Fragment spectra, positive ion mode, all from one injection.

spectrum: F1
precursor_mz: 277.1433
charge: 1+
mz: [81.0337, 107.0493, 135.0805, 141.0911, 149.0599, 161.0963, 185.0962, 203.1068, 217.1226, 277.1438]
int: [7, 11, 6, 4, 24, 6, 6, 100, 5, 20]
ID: Ion formula C16H21O4+; adduct and structure open. Confidence 1.00. RT 8.9 min.
Peak assignments: 81.0337 C5H5O+; 107.0493 C7H7O+; 135.0805 C9H11O+; 141.0911 C8H13O2+; 149.0599 C9H9O2+; 161.0963 C11H13O+; 185.0962 C13H13O+ loss of C3H8O3; 203.1068 C13H15O2+ loss of C3H6O2; 217.1226 C14H17O2+ loss of C2H4O2; 277.1438 precursor

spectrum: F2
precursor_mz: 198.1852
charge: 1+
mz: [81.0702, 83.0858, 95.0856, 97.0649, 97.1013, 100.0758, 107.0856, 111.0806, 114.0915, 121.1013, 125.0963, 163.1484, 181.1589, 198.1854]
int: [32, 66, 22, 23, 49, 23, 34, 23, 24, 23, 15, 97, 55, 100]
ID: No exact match. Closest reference: 3-hydroxylauric acid, CCCCCCCCCC(O)CC(=O)O ([M+H-H2O]+ 199.1693), shifted by -0.9840 (+HN -O). Ion formula C12H24NO+. Reads as O replaced by NH (such as acid to amide). RT 8.9 min.
Peak assignments: 81.0702 C6H9+; 83.0858 C6H11+; 95.0856 C7H11+; 97.0649 C6H9O+; 97.1013 C7H13+; 100.0758 C5H10NO+ loss of C7H14; 107.0856 C8H11+ loss of C4H13NO; 111.0806 C7H11O+ loss of C5H13N; 114.0915 C6H12NO+ loss of C6H12; 121.1013 C9H13+ loss of C3H11NO; 125.0963 C8H13O+ loss of C4H11N; 163.1484 C12H19+ loss of H2O + NH3; 181.1589 C12H21O+ loss of NH3; 198.1854 precursor

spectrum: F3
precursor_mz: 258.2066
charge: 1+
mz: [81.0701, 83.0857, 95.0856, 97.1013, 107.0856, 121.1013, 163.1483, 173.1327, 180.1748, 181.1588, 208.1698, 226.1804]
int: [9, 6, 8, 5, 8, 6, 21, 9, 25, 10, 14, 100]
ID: Ion formula C14H28NO3+; adduct and structure open. Class: Fatty Acyls. Confidence 1.00. RT 9.0 min.
Peak assignments: 81.0701 C6H9+; 83.0857 C6H11+; 95.0856 C7H11+; 97.1013 C7H13+; 107.0856 C8H11+; 121.1013 C9H13+; 163.1483 C12H19+ loss of C2H9NO3; 173.1327 C13H17+ loss of CH11NO3; 180.1748 C12H22N+ loss of C2H6O3; 181.1588 C12H21O+ loss of C2H7NO2; 208.1698 C13H22NO+ loss of CH6O2; 226.1804 C13H24NO2+ loss of CH4O

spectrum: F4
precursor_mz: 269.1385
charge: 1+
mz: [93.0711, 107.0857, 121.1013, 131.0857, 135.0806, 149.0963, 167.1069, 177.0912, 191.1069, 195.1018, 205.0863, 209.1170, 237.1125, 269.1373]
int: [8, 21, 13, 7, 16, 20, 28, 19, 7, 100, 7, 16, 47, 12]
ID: Ion formula C14H21O5+; adduct and structure open. Confidence 1.00. RT 9.0 min.
Peak assignments: 107.0857 C8H11+; 121.1013 C9H13+; 131.0857 C10H11+; 135.0806 C9H11O+; 149.0963 C10H13O+; 167.1069 C10H15O2+; 177.0912 C11H13O2+ loss of C3H8O3; 191.1069 C12H15O2+ loss of C2H6O3; 195.1018 C11H15O3+ loss of C3H6O2; 205.0863 C12H13O3+ loss of C2H8O2; 209.1170 C12H17O3+ loss of C2H4O2; 237.1125 C13H17O4+ loss of CH4O; 269.1373 precursor

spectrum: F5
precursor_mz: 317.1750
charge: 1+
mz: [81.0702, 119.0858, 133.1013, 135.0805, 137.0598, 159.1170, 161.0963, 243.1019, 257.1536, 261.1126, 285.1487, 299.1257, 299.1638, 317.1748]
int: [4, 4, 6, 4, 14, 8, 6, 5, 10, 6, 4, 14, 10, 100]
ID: Ion formula C19H25O4+; adduct and structure open. Confidence 1.00. RT 9.0 min.
Peak assignments: 81.0702 C6H9+; 119.0858 C9H11+; 133.1013 C10H13+; 135.0805 C9H11O+; 137.0598 C8H9O2+; 159.1170 C12H15+; 161.0963 C11H13O+; 243.1019 C15H15O3+ loss of C4H10O; 257.1536 C17H21O2+ loss of C2H4O2; 261.1126 C15H17O4+ loss of C4H8; 285.1487 C18H21O3+ loss of CH4O; 299.1638 C19H23O3+ loss of H2O; 317.1748 precursor

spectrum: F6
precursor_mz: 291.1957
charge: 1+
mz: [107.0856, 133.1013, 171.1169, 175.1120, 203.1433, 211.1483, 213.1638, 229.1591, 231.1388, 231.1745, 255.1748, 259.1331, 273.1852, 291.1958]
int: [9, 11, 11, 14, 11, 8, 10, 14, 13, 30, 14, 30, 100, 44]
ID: Ion C18H27O3+, likely [M+H]+ of C18H26O3; structure open. Confidence 0.96. RT 9.0 min.
Peak assignments: 107.0856 C8H11+; 133.1013 C10H13+; 171.1169 C13H15+; 175.1120 C12H15O+; 203.1433 C14H19O+ loss of C4H8O2; 211.1483 C16H19+ loss of C2H8O3; 213.1638 C16H21+ loss of C2H6O3; 229.1591 C16H21O+ loss of C2H6O2; 231.1388 C15H19O2+ loss of C3H8O; 231.1745 C16H23O+ loss of C2H4O2; 255.1748 C18H23O+ loss of 2 H2O; 273.1852 C18H25O2+ loss of H2O; 291.1958 precursor

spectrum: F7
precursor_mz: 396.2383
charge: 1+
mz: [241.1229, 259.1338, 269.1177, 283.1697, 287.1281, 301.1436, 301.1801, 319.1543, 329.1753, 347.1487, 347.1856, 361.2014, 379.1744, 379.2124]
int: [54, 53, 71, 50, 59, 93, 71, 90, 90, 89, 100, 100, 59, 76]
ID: Ion C21H34NO6+, likely [M+NH4]+ of C21H30O6; structure open. Confidence 0.95. RT 9.0 min.
Peak assignments: 283.1697 C19H23O2+; 301.1436 C18H21O4+ loss of C3H13NO2; 301.1801 C19H25O3+ loss of C2H9NO3; 319.1543 C18H23O5+ loss of C3H11NO; 329.1753 C20H25O4+ loss of CH9NO2; 347.1856 C20H27O5+ loss of CH7NO; 361.2014 C21H29O5+ loss of H2O + NH3; 379.2124 C21H31O6+ loss of NH3

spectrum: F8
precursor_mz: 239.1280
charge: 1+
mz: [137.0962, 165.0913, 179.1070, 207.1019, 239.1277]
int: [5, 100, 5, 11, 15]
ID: Ion formula C13H19O4+; adduct and structure open. Confidence 1.00. RT 9.1 min.
Peak assignments: 137.0962 C9H13O+; 165.0913 C10H13O2+ loss of C3H6O2; 179.1070 C11H15O2+ loss of C2H4O2; 207.1019 C12H15O3+ loss of CH4O; 239.1277 precursor

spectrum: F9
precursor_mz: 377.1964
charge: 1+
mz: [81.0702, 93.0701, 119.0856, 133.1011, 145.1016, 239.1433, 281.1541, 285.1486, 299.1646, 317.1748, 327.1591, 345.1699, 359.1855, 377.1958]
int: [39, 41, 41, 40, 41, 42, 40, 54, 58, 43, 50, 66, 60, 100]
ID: Ion formula C21H29O6+; adduct and structure open. Confidence 1.00. RT 9.1 min.
Peak assignments: 81.0702 C6H9+; 93.0701 C7H9+; 119.0856 C9H11+; 133.1011 C10H13+; 145.1016 C11H13+; 239.1433 C17H19O+; 281.1541 C19H21O2+ loss of C2H8O4; 285.1486 C18H21O3+ loss of C3H8O3; 299.1646 C19H23O3+ loss of C2H6O3; 317.1748 C19H25O4+ loss of C2H4O2; 327.1591 C20H23O4+ loss of CH6O2; 345.1699 C20H25O5+ loss of CH4O; 359.1855 C21H27O5+ loss of H2O; 377.1958 precursor

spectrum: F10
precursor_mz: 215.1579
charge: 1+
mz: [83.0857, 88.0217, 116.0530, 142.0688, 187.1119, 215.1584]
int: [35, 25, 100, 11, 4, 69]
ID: Ion C11H23N2S+, likely [M+H]+ of C11H22N2S; structure open. Confidence 0.94. RT 9.2 min.
Peak assignments: 83.0857 C6H11+; 88.0217 C3H6NS+; 116.0530 C5H10NS+ loss of C6H13N; 142.0688 C7H12NS+ loss of C4H11N; 215.1584 precursor

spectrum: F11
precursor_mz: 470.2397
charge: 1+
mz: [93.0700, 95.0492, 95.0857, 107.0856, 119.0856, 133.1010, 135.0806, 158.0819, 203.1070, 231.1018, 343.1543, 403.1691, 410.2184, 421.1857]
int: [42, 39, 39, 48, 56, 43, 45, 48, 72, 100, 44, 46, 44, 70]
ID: Ion formula C23H36NO9+; adduct and structure open. Confidence 0.99. RT 9.2 min.
Peak assignments: 93.0700 C7H9+; 95.0492 C6H7O+; 95.0857 C7H11+; 107.0856 C8H11+; 119.0856 C9H11+; 133.1010 C10H13+; 135.0806 C9H11O+; 158.0819 C7H12NO3+; 203.1070 C13H15O2+; 231.1018 C14H15O3+; 343.1543 C20H23O5+; 410.2184 C21H32NO7+ loss of C2H4O2; 421.1857 C22H29O8+ loss of CH7NO

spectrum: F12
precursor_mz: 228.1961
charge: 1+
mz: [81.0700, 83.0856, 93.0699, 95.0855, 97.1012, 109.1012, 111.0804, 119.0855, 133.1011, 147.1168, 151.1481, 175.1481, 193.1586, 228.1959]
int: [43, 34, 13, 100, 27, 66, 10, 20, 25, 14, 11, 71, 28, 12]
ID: Ion formula C13H26NO2+; adduct and structure open. Class: Fatty Acyls. Confidence 1.00. RT 9.2 min.
Peak assignments: 81.0700 C6H9+; 83.0856 C6H11+; 93.0699 C7H9+; 95.0855 C7H11+; 97.1012 C7H13+; 109.1012 C8H13+; 111.0804 C7H11O+; 119.0855 C9H11+; 133.1011 C10H13+ loss of C3H13NO2; 147.1168 C11H15+ loss of C2H11NO2; 151.1481 C11H19+ loss of C2H7NO2; 175.1481 C13H19+ loss of 2 H2O + NH3; 193.1586 C13H21O+ loss of H2O + NH3; 228.1959 precursor

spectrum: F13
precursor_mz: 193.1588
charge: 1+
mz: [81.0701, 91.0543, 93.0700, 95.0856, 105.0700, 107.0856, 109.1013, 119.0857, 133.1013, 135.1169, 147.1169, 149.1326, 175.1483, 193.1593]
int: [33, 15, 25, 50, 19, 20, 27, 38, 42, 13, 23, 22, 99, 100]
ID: Level 3: related to the [M+H-2H2O]+ ion of 12-Hydroxy lauric acid, O=C(O)CCCCCCCCCCCO, with +C (+12.0000 Da). Ion formula C13H21O+. The formula is firmer than the structure. May be an in-source fragment of F12. RT 9.2 min.
Peak assignments: 81.0701 C6H9+; 91.0543 C7H7+; 93.0700 C7H9+; 95.0856 C7H11+ loss of C6H10O; 105.0700 C8H9+ loss of C5H12O; 107.0856 C8H11+ loss of C5H10O; 109.1013 C8H13+ loss of C5H8O; 119.0857 C9H11+ loss of C4H10O; 133.1013 C10H13+ loss of C3H8O; 135.1169 C10H15+ loss of C3H6O; 147.1169 C11H15+ loss of C2H6O; 149.1326 C11H17+ loss of C2H4O; 175.1483 C13H19+ loss of H2O; 193.1593 precursor

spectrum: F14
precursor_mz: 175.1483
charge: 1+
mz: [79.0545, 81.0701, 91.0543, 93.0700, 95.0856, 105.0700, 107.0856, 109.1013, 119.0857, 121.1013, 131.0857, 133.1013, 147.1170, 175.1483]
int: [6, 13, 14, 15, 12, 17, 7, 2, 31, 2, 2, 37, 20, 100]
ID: Ion formula C13H19+; adduct and structure open. Confidence 1.00. RT 9.2 min.
Chance of each structure for C13H20O [M+H-H2O]+: 2,5,5-trimethyl-1,3,6,7-tetrahydronaphthalen-2-ol, CC1(O)CC=C2C(=CCCC2(C)C)C1 0.12; CC1=CC2=CC(O)CC(C)(C)C2CC1 (in silico) 0.03; not listed 0.85
Peak assignments: 79.0545 C6H7+ loss of C7H12; 81.0701 C6H9+ loss of C7H10; 91.0543 C7H7+ loss of C6H12; 93.0700 C7H9+ loss of C6H10; 95.0856 C7H11+ loss of C6H8; 105.0700 C8H9+ loss of C5H10; 107.0856 C8H11+ loss of C5H8; 109.1013 C8H13+ loss of C5H6; 119.0857 C9H11+ loss of C4H8; 121.1013 C9H13+ loss of C4H6; 131.0857 C10H11+ loss of C3H8; 133.1013 C10H13+ loss of C3H6; 147.1170 C11H15+ loss of C2H4; 175.1483 precursor

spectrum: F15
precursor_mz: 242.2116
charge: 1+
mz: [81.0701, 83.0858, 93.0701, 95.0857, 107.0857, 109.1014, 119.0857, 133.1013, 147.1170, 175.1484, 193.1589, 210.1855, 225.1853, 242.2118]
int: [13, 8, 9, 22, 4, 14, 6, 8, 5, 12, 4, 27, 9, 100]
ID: Ion formula C14H28NO2+; adduct and structure open. Confidence 1.00. RT 9.2 min.
Peak assignments: 81.0701 C6H9+; 83.0858 C6H11+; 93.0701 C7H9+; 95.0857 C7H11+; 107.0857 C8H11+; 109.1014 C8H13+; 119.0857 C9H11+; 133.1013 C10H13+; 147.1170 C11H15+ loss of C3H13NO2; 175.1484 C13H19+ loss of CH9NO2; 193.1589 C13H21O+ loss of CH7NO; 210.1855 C13H24NO+ loss of CH4O; 225.1853 C14H25O2+ loss of NH3; 242.2118 precursor

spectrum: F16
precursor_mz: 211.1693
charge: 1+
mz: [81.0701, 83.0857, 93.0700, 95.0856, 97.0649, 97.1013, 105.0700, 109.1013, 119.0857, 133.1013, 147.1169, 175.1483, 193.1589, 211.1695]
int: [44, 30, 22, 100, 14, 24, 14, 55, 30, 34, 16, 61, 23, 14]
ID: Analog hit: 3-hydroxylauric acid | CCCCCCCCCC(O)CC(=O)O | [M+H-H2O]+ | delta +12.0000 | +C. Ion formula C13H23O2+. Treat the relationship as a lead only. RT 9.2 min.
Peak assignments: 81.0701 C6H9+; 83.0857 C6H11+; 93.0700 C7H9+; 95.0856 C7H11+; 97.0649 C6H9O+; 97.1013 C7H13+; 105.0700 C8H9+; 109.1013 C8H13+; 133.1013 C10H13+ loss of C3H10O2; 147.1169 C11H15+ loss of C2H8O2; 175.1483 C13H19+ loss of 2 H2O; 193.1589 C13H21O+ loss of H2O; 211.1695 precursor

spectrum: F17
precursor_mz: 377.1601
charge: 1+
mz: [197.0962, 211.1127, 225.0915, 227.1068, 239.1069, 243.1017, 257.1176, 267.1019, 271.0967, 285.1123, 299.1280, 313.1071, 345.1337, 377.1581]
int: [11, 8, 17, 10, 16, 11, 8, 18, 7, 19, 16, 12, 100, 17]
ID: Ion C20H25O7+, likely [M+H]+ of C20H24O7; structure open. Confidence 0.92. RT 9.2 min.
Peak assignments: 197.0962 C14H13O+; 211.1127 C15H15O+; 225.0915 C15H13O2+; 227.1068 C15H15O2+; 239.1069 C16H15O2+; 243.1017 C15H15O3+; 257.1176 C16H17O3+; 267.1019 C17H15O3+; 271.0967 C16H15O4+; 285.1123 C17H17O4+ loss of C3H8O3; 299.1280 C18H19O4+ loss of C2H6O3; 313.1071 C18H17O5+ loss of C2H8O2; 345.1337 C19H21O6+ loss of CH4O; 377.1581 precursor

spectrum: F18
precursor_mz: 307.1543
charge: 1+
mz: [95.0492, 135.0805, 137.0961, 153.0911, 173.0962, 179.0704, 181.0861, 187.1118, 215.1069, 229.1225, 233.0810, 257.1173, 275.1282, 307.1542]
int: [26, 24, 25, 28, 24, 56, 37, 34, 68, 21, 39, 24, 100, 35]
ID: Ion C17H23O5+, likely [M+H]+ of C17H22O5; structure open. Confidence 0.91. RT 9.2 min.
Peak assignments: 95.0492 C6H7O+; 135.0805 C9H11O+; 137.0961 C9H13O+; 153.0911 C9H13O2+; 173.0962 C12H13O+; 179.0704 C10H11O3+; 181.0861 C10H13O3+; 187.1118 C13H15O+; 215.1069 C14H15O2+ loss of C3H8O3; 229.1225 C15H17O2+ loss of C2H6O3; 233.0810 C13H13O4+ loss of C4H10O; 257.1173 C16H17O3+ loss of CH6O2; 275.1282 C16H19O4+ loss of CH4O; 307.1542 precursor

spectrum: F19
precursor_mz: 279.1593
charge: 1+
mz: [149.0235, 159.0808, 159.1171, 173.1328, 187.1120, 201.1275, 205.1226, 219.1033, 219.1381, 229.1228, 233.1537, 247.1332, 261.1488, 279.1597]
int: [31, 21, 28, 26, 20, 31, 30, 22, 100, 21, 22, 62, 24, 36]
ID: Ion formula C16H23O4+; adduct and structure open. Confidence 1.00. RT 9.2 min.
Peak assignments: 149.0235 C8H5O3+; 159.0808 C11H11O+; 159.1171 C12H15+; 173.1328 C13H17+; 187.1120 C13H15O+ loss of C3H8O3; 201.1275 C14H17O+ loss of C2H6O3; 205.1226 C13H17O2+ loss of C3H6O2; 219.1381 C14H19O2+ loss of C2H4O2; 229.1228 C15H17O2+ loss of CH6O2; 233.1537 C15H21O2+ loss of CH2O2; 247.1332 C15H19O3+ loss of CH4O; 261.1488 C16H21O3+ loss of H2O; 279.1597 precursor

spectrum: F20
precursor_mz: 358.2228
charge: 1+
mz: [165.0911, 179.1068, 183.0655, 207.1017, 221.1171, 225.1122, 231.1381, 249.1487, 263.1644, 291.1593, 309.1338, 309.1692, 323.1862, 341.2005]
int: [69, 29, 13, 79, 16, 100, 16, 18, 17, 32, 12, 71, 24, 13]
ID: Ion C18H32NO6+, likely [M+NH4]+ of C18H28O6; structure open. Confidence 0.97. RT 9.2 min.
Peak assignments: 165.0911 C10H13O2+; 179.1068 C11H15O2+; 183.0655 C9H11O4+; 225.1122 C12H17O4+; 231.1381 C15H19O2+; 249.1487 C15H21O3+; 263.1644 C16H23O3+ loss of C2H9NO3; 291.1593 C17H23O4+ loss of CH9NO2; 309.1692 C17H25O5+ loss of CH7NO; 323.1862 C18H27O5+ loss of H2O + NH3

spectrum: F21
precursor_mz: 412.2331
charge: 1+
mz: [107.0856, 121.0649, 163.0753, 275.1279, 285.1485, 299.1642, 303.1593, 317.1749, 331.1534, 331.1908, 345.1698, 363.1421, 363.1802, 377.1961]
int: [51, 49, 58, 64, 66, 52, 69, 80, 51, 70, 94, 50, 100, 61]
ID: Ion C21H34NO7+, likely [M+NH4]+ of C21H30O7; structure open. Confidence 0.96. RT 9.3 min.
Peak assignments: 107.0856 C8H11+; 121.0649 C8H9O+; 163.0753 C10H11O2+; 285.1485 C18H21O3+; 299.1642 C19H23O3+; 303.1593 C18H23O4+; 317.1749 C19H25O4+ loss of C2H9NO3; 331.1534 C19H23O5+ loss of C2H11NO2; 331.1908 C20H27O4+ loss of CH7NO3; 345.1698 C20H25O5+ loss of CH9NO2; 363.1802 C20H27O6+ loss of CH7NO; 377.1961 C21H29O6+ loss of H2O + NH3

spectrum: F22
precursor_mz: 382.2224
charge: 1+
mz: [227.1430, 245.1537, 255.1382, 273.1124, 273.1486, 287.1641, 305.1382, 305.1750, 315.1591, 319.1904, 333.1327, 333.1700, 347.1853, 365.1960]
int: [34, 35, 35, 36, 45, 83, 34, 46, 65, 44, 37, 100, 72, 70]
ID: Ion C20H32NO6+, likely [M+NH4]+ of C20H28O6; structure open. Confidence 0.95. RT 9.3 min.
Peak assignments: 245.1537 C16H21O2+; 255.1382 C17H19O2+; 273.1486 C17H21O3+; 287.1641 C18H23O3+ loss of C2H9NO3; 305.1382 C17H21O5+ loss of C3H11NO; 305.1750 C18H25O4+ loss of C2H7NO2; 315.1591 C19H23O4+ loss of CH9NO2; 319.1904 C19H27O4+ loss of CH5NO2; 333.1700 C19H25O5+ loss of CH7NO; 347.1853 C20H27O5+ loss of H2O + NH3; 365.1960 C20H29O6+ loss of NH3

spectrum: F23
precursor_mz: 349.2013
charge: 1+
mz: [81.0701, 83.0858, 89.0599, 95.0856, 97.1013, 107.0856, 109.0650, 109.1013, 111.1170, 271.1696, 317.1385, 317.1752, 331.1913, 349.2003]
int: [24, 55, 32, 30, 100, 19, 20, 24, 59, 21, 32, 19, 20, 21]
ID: Ion formula C20H29O5+; adduct and structure open. Confidence 1.00. RT 9.3 min.
Peak assignments: 81.0701 C6H9+; 83.0858 C6H11+; 95.0856 C7H11+; 97.1013 C7H13+; 107.0856 C8H11+; 109.0650 C7H9O+; 109.1013 C8H13+; 111.1170 C8H15+; 271.1696 C18H23O2+ loss of C2H6O3; 317.1752 C19H25O4+ loss of CH4O; 331.1913 C20H27O4+ loss of H2O; 349.2003 precursor

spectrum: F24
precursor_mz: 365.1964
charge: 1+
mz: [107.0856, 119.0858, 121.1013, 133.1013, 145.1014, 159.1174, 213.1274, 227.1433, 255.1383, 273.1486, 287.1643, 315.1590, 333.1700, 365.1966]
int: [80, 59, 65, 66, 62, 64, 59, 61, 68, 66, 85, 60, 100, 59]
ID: Ion formula C20H29O6+; adduct and structure open. Confidence 1.00. Co-elutes with F22, which gives this ion as a fragment: possibly formed in the source. RT 9.3 min.
Peak assignments: 107.0856 C8H11+; 119.0858 C9H11+; 121.1013 C9H13+; 133.1013 C10H13+; 145.1014 C11H13+; 159.1174 C12H15+; 213.1274 C15H17O+; 227.1433 C16H19O+; 255.1383 C17H19O2+; 273.1486 C17H21O3+ loss of C3H8O3; 287.1643 C18H23O3+ loss of C2H6O3; 315.1590 C19H23O4+ loss of CH6O2; 333.1700 C19H25O5+ loss of CH4O; 365.1966 precursor

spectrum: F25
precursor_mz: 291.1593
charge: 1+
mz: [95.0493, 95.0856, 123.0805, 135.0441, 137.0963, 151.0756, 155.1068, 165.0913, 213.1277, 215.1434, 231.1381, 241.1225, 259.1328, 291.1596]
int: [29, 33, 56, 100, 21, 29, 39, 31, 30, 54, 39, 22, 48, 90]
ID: Ion formula C17H23O4+; adduct and structure open. Confidence 1.00. RT 9.3 min.
Peak assignments: 95.0493 C6H7O+; 95.0856 C7H11+; 123.0805 C8H11O+; 135.0441 C8H7O2+; 137.0963 C9H13O+; 151.0756 C9H11O2+; 155.1068 C9H15O2+; 165.0913 C10H13O2+; 213.1277 C15H17O+ loss of C2H6O3; 215.1434 C15H19O+ loss of C2H4O3; 231.1381 C15H19O2+ loss of C2H4O2; 241.1225 C16H17O2+ loss of CH6O2; 259.1328 C16H19O3+ loss of CH4O; 291.1596 precursor

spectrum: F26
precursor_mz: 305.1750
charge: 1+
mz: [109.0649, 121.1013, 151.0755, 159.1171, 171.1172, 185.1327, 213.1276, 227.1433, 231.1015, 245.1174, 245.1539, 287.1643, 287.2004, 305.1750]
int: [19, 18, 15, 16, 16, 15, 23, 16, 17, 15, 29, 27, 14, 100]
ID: Ion formula C18H25O4+; adduct and structure open. Confidence 1.00. RT 9.3 min.
Peak assignments: 109.0649 C7H9O+; 121.1013 C9H13+; 151.0755 C9H11O2+; 159.1171 C12H15+; 171.1172 C13H15+; 185.1327 C14H17+; 213.1276 C15H17O+ loss of C3H8O3; 227.1433 C16H19O+ loss of C2H6O3; 231.1015 C14H15O3+ loss of C4H10O; 245.1174 C15H17O3+ loss of C3H8O; 245.1539 C16H21O2+ loss of C2H4O2; 287.1643 C18H23O3+ loss of H2O; 305.1750 precursor

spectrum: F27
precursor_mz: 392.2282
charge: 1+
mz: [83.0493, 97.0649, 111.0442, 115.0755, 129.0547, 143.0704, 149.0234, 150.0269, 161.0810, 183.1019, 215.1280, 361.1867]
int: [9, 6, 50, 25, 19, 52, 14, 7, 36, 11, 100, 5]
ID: Ion C18H34NO8+, likely [M+NH4]+ of C18H30O8; structure open. Confidence 0.98. RT 9.3 min.
Chance of each structure for C18H30O8 [M+NH4]+: COC(=O)CCCCC(=O)OCCCCOC(=O)CCCCC(=O)OC 0.31; not listed 0.69
Peak assignments: 83.0493 C5H7O+; 97.0649 C6H9O+; 111.0442 C6H7O2+; 115.0755 C6H11O2+; 129.0547 C6H9O3+; 143.0704 C7H11O3+; 149.0234 C8H5O3+; 161.0810 C7H13O4+; 183.1019 C10H15O3+; 215.1280 C11H19O4+; 361.1867 C17H29O8+ loss of CH5N

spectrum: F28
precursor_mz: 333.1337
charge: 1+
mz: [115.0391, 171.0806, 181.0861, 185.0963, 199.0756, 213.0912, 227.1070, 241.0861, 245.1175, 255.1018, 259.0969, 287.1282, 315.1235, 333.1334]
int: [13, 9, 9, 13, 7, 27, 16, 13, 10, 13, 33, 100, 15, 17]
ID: Ion C18H21O6+, likely [M+H]+ of C18H20O6; structure open. Confidence 0.90. RT 9.4 min.
Peak assignments: 115.0391 C5H7O3+; 171.0806 C12H11O+; 181.0861 C10H13O3+; 185.0963 C13H13O+; 199.0756 C13H11O2+; 213.0912 C14H13O2+; 227.1070 C15H15O2+; 241.0861 C15H13O3+ loss of C3H8O3; 245.1175 C15H17O3+ loss of C3H4O3; 255.1018 C16H15O3+ loss of C2H6O3; 259.0969 C15H15O4+ loss of C3H6O2; 287.1282 C17H19O4+ loss of CH2O2; 315.1235 C18H19O5+ loss of H2O; 333.1334 precursor

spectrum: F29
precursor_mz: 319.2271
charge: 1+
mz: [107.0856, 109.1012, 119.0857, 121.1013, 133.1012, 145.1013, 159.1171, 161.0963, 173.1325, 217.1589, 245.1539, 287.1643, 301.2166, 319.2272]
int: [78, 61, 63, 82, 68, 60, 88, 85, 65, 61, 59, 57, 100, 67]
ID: Ion formula C20H31O3+; adduct and structure open. Confidence 1.00. RT 9.4 min.
Peak assignments: 107.0856 C8H11+; 109.1012 C8H13+; 119.0857 C9H11+; 121.1013 C9H13+; 133.1012 C10H13+; 145.1013 C11H13+; 159.1171 C12H15+; 161.0963 C11H13O+; 173.1325 C13H17+; 217.1589 C15H21O+; 245.1539 C16H21O2+ loss of C4H10O; 301.2166 C20H29O2+ loss of H2O; 319.2272 precursor

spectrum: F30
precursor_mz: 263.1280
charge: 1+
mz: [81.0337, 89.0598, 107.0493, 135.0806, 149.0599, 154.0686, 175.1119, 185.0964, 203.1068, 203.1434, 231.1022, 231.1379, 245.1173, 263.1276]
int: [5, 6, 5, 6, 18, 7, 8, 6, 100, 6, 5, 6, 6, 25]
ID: Ion formula C15H19O4+; adduct and structure open. Confidence 1.00. RT 9.4 min.
Peak assignments: 81.0337 C5H5O+; 107.0493 C7H7O+; 135.0806 C9H11O+; 149.0599 C9H9O2+; 175.1119 C12H15O+ loss of C3H4O3; 185.0964 C13H13O+ loss of C2H6O3; 203.1068 C13H15O2+ loss of C2H4O2; 231.1022 C14H15O3+ loss of CH4O; 245.1173 C15H17O3+ loss of H2O; 263.1276 precursor

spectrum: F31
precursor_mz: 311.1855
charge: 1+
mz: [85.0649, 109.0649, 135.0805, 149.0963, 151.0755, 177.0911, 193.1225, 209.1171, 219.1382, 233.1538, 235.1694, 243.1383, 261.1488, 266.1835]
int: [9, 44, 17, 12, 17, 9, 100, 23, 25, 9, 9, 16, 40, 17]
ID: Ion formula C17H27O5+; adduct and structure open. Confidence 1.00. RT 9.4 min.
Peak assignments: 85.0649 C5H9O+; 109.0649 C7H9O+; 135.0805 C9H11O+; 149.0963 C10H13O+; 151.0755 C9H11O2+; 177.0911 C11H13O2+; 193.1225 C12H17O2+; 209.1171 C12H17O3+; 219.1382 C14H19O2+ loss of C3H8O3; 233.1538 C15H21O2+ loss of C2H6O3; 235.1694 C15H23O2+ loss of C2H4O3; 243.1383 C16H19O2+ loss of CH8O3; 261.1488 C16H21O3+ loss of CH6O2

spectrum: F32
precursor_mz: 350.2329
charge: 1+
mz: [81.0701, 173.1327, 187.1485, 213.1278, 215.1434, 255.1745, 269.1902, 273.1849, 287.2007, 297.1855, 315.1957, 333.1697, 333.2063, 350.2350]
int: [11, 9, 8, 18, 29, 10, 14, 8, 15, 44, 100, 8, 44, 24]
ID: Ion C20H32NO4+, likely [M+NH4]+ of C20H28O4; structure open. Confidence 0.99. RT 9.4 min.
Peak assignments: 81.0701 C6H9+; 173.1327 C13H17+; 187.1485 C14H19+; 215.1434 C15H19O+; 255.1745 C18H23O+ loss of C2H9NO3; 269.1902 C19H25O+ loss of CH7NO3; 273.1849 C18H25O2+ loss of C2H7NO2; 287.2007 C19H27O2+ loss of CH5NO2; 297.1855 C20H25O2+ loss of 2 H2O + NH3; 315.1957 C20H27O3+ loss of H2O + NH3; 333.2063 C20H29O4+ loss of NH3; 350.2350 precursor

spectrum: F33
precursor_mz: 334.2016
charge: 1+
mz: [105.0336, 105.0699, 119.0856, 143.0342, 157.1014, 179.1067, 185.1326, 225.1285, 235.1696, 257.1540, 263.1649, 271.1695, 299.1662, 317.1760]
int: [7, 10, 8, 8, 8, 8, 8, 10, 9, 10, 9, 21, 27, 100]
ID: Ion C19H28NO4+, likely [M+NH4]+ of C19H24O4; structure open. Confidence 0.97. RT 9.4 min.
Peak assignments: 105.0336 C7H5O+; 105.0699 C8H9+; 119.0856 C9H11+; 143.0342 C6H7O4+; 157.1014 C12H13+; 179.1067 C11H15O2+; 185.1326 C14H17+; 225.1285 C16H17O+; 235.1696 C15H23O2+ loss of C4H5NO2; 257.1540 C17H21O2+ loss of C2H7NO2; 263.1649 C16H23O3+ loss of C3H5NO; 271.1695 C18H23O2+ loss of CH5NO2; 317.1760 C19H25O4+ loss of NH3

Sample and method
Source given for the study: Ocean Environmental Samples
Acquired on: Q Exactive
Method: Q Exactive
Study: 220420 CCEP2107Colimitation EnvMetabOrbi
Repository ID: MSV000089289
